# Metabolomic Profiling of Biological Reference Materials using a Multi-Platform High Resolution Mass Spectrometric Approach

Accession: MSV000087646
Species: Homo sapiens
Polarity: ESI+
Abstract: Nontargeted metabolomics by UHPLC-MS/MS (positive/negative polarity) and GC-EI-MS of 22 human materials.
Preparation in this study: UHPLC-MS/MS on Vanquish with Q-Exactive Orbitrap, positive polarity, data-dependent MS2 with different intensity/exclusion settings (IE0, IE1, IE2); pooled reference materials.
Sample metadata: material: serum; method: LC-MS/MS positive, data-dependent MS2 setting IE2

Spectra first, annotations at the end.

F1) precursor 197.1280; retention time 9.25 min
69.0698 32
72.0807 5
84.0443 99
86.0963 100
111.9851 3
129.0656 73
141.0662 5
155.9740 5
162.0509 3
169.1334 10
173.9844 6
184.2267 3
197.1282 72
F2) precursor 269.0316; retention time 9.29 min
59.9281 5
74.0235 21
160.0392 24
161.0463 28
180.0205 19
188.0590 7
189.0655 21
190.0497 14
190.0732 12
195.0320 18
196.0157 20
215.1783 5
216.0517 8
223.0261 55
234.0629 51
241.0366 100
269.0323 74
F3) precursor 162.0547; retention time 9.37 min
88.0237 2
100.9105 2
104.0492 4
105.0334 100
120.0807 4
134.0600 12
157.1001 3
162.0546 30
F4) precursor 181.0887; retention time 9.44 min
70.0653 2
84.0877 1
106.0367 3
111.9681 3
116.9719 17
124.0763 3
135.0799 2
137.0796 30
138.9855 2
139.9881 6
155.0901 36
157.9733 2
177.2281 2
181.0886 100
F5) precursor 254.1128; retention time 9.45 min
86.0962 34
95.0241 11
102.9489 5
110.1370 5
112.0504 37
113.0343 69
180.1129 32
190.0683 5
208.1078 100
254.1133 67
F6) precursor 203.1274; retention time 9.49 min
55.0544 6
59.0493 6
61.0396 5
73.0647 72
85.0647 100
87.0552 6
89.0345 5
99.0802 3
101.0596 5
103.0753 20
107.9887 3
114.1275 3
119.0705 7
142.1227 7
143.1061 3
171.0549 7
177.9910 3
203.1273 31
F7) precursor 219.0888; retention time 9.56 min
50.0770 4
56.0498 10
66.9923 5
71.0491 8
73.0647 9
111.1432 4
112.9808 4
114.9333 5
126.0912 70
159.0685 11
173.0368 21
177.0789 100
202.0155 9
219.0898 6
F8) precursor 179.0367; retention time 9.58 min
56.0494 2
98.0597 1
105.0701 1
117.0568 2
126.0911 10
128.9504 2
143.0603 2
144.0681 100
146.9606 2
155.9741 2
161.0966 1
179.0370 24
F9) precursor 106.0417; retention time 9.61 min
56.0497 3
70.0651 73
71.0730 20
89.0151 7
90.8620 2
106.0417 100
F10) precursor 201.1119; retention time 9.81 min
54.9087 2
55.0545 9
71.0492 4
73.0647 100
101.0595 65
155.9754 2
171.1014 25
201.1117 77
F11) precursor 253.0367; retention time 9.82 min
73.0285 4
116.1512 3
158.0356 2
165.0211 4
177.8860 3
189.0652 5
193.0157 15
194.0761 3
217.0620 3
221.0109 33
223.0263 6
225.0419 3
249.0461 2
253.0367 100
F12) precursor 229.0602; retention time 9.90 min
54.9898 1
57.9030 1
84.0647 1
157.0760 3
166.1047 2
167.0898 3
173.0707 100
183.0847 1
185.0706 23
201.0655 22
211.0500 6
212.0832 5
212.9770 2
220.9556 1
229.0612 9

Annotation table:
F1 (197.1280): Composition C10H17N2O2+; not identified further. May be an in-source fragment.
Assigned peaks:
69.0698 = C5H9+
72.0807 = C4H10N+
84.0443 = C4H6NO+
86.0963 = C5H12N+
129.0656 = C5H9N2O2+ loss of C5H8
141.0662 = C6H9N2O2+ loss of C4H8
169.1334 = C9H17N2O+ loss of CO
197.1282 = C10H17N2O2+ precursor
F2 (269.0316): Composition C11H10ClN2O4+; not identified further.
Assigned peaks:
74.0235 = C2H4NO2+
160.0392 = C9H6NO2+
161.0463 = C9H7NO2+•
180.0205 = C9H7ClNO+ loss of C2H3NO3
189.0655 = C10H9N2O2+ loss of CHClO2
190.0497 = C10H8NO3+ loss of CH2ClNO
190.0732 = C10H10N2O2+•
195.0320 = C9H8ClN2O+ loss of C2H2O3
196.0157 = C9H7ClNO2+ loss of C2H3NO2
223.0261 = C10H8ClN2O2+ loss of CH2O2
234.0629 = C11H10N2O4+•
241.0366 = C10H10ClN2O3+ loss of CO
269.0323 = C11H10ClN2O4+ precursor
F3 (162.0547): Likely formula C9H7NO2 ([M+H]+, ion C9H8NO2+).
Chance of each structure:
1,5-dihydroisoquinoline-4,6-dione, O=C1C=CC2=C(C1)C(=O)C=NC2 as [M+H]+, p=20%
Hippuric acid, O=C(O)CNC(=O)c1ccccc1 as [M+H-H2O]+, p=11%
C=C1Oc2ccccc2NC1=O as [M+H]+ (in silico), p=3%
none of these, p=66%
Assigned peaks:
105.0334 = C7H5O+ loss of C2H3NO
134.0600 = C8H8NO+ loss of CO
162.0546 = C9H8NO2+ precursor
F4 (181.0887): No annotation.
F5 (254.1128): Likely formula C11H15N3O4 ([M+H]+, ion C11H16N3O4+).
Assigned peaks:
86.0962 = C5H12N+
95.0241 = C4H3N2O+
112.0504 = C4H6N3O+
113.0343 = C4H5N2O2+
180.1129 = C9H14N3O+ loss of C2H2O3
208.1078 = C10H14N3O2+ loss of CH2O2
254.1133 = C11H16N3O4+ precursor
F6 (203.1274): Composition C10H19O4+; not identified further.
Chance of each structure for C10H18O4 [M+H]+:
1,4-Butanediol diglycidyl ether, C(CCOCC1CO1)COCC1CO1, p=18%
none of these, p=82%
Assigned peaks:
55.0544 = C4H7+
59.0493 = C3H7O+
73.0647 = C4H9O+
85.0647 = C5H9O+
101.0596 = C5H9O2+
103.0753 = C5H11O2+
119.0705 = C5H11O3+ loss of C5H8O
203.1273 = C10H19O4+ precursor
F7 (219.0888): Likely formula C9H15ClN2O2 ([M+H]+, ion C9H16ClN2O2+).
Assigned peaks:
56.0498 = C3H6N+
71.0491 = C4H7O+
73.0647 = C4H9O+
126.0912 = C7H12NO+ loss of C2H4ClNO
159.0685 = C7H12ClN2+ loss of C2H4O2
173.0368 = C8H10ClO2+ loss of CH6N2
177.0789 = C7H14ClN2O+ loss of C2H2O
219.0898 = C9H16ClN2O2+ precursor
F8 (179.0367): Composition C9H8ClN2+; not identified further.
Chance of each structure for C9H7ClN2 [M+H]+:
5-chloroquinolin-8-amine, Nc1ccc(Cl)c2cccnc12, p=13%
none of these, p=87%
Assigned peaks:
144.0681 = C9H8N2+•
179.0370 = C9H8ClN2+ precursor
F9 (106.0417): Likely formula C4H8ClN ([M+H]+, ion C4H9ClN+).
Chance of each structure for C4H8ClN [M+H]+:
1-chlorobutan-2-imine, CCC(=N)CCl, p=13%
3-chlorobut-2-en-2-amine, CC(N)=C(C)Cl, p=13%
3-chloro-2-methylprop-1-en-1-amine, CC(=CN)CCl, p=7%
1-chloro-2-methylprop-1-en-1-amine, CC(C)=C(N)Cl, p=5%
none of these, p=62%
Assigned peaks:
70.0651 = C4H8N+ loss of HCl
89.0151 = C4H6Cl+ loss of NH3
106.0417 = C4H9ClN+ precursor
F10 (201.1119): Composition C10H17O4+; not identified further.
Assigned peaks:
55.0545 = C4H7+
73.0647 = C4H9O+
101.0595 = C5H9O2+
171.1014 = C9H15O3+ loss of CH2O
201.1117 = C10H17O4+ precursor
F11 (253.0367): Composition C11H10ClN2O3+; not identified further.
Assigned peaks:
73.0285 = C3H5O2+
165.0211 = C8H6ClN2+ loss of C3H4O3
189.0652 = C10H9N2O2+ loss of CHClO
193.0157 = C9H6ClN2O+ loss of C2H4O2
221.0109 = C10H6ClN2O2+ loss of CH4O
223.0263 = C10H8ClN2O2+ loss of CH2O
225.0419 = C10H10ClN2O2+ loss of CO
253.0367 = C11H10ClN2O3+ precursor
F12 (229.0602): Likely formula C12H8N2O3 ([M+H]+, ion C12H9N2O3+).
Assigned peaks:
173.0707 = C10H9N2O+ loss of C2O2
185.0706 = C11H9N2O+ loss of CO2
201.0655 = C11H9N2O2+ loss of CO
211.0500 = C12H7N2O2+ loss of H2O
229.0612 = C12H9N2O3+ precursor
